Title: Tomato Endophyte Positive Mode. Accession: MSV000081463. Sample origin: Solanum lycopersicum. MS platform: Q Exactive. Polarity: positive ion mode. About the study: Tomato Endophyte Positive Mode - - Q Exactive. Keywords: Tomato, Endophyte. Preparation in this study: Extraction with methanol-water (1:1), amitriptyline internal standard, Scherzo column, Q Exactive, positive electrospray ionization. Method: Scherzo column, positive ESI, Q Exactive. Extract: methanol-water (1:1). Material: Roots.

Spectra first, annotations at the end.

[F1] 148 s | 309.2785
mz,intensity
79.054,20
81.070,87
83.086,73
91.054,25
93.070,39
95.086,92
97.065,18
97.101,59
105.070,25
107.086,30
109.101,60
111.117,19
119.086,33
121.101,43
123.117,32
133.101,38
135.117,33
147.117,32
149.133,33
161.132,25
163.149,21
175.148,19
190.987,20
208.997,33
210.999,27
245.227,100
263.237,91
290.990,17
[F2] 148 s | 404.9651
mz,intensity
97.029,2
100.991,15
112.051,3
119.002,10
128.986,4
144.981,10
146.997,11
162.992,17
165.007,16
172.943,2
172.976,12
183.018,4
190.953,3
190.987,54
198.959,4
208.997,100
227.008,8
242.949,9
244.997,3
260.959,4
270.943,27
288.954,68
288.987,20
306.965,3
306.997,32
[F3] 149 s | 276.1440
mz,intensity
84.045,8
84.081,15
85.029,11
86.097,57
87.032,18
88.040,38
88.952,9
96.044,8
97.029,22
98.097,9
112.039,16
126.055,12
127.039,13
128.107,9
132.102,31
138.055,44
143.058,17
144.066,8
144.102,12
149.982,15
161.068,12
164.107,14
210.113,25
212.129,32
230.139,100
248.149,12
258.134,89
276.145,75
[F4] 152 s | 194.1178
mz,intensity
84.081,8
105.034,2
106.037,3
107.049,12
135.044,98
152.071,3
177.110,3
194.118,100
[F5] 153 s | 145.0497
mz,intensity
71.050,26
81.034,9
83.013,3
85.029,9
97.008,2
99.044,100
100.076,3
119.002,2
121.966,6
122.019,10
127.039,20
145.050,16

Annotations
F1 (309.2785): FA 18:2 ethyl ester, C20H36O2, [M+H]+ (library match). Class: fatty acid ester.
Peaks:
79.054 C6H7+
81.070 C6H9+
83.086 C6H11+
91.054 C7H7+
93.070 C7H9+
95.086 C7H11+
97.065 C6H9O+
97.101 C7H13+
105.070 C8H9+
107.086 C8H11+
109.101 C8H13+
111.117 C8H15+
119.086 C9H11+
121.101 C9H13+
123.117 C9H15+
133.101 C10H13+
135.117 C10H15+
147.117 C11H15+
149.133 C11H17+
161.132 C12H17+
163.149 C12H19+
245.227 C18H29+ (loss of C2H8O2)
263.237 C18H31O+ (loss of C2H6O)
F2 (404.9651): Not annotated.
F3 (276.1440): Tentative composition C12H22NO6+.
Peaks:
84.045 C4H6NO+
84.081 C5H10N+
85.029 C4H5O2+
86.097 C5H12N+
88.040 C3H6NO2+
96.044 C5H6NO+
97.029 C5H5O2+
98.097 C6H12N+
112.039 C5H6NO2+
126.055 C6H8NO2+
127.039 C6H7O3+
128.107 C7H14NO+
132.102 C6H14NO2+
138.055 C7H8NO2+
144.066 C6H10NO3+
144.102 C7H14NO2+
164.107 C10H14NO+
210.113 C11H16NO3+ (loss of CH6O3)
212.129 C11H18NO3+ (loss of CH2O2 + H2O)
230.139 C11H20NO4+ (loss of CH2O2)
248.149 C11H22NO5+ (loss of CO)
258.134 C12H20NO5+ (loss of H2O)
276.145 C12H22NO6+ (precursor)
F4 (194.1178): The ion is C11H16NO2+.
Peaks:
84.081 C5H10N+
107.049 C7H7O+ (loss of C4H9NO)
135.044 C8H7O2+ (loss of C3H9N)
194.118 C11H16NO2+ (precursor)
F5 (145.0497): The ion is C6H9O4+.
Peaks:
71.050 C4H7O+ (loss of C2H2O3)
81.034 C5H5O+ (loss of CH2O2 + H2O)
85.029 C4H5O2+ (loss of C2H4O2)
99.044 C5H7O2+ (loss of CH2O2)
127.039 C6H7O3+ (loss of H2O)
145.050 C6H9O4+ (precursor)
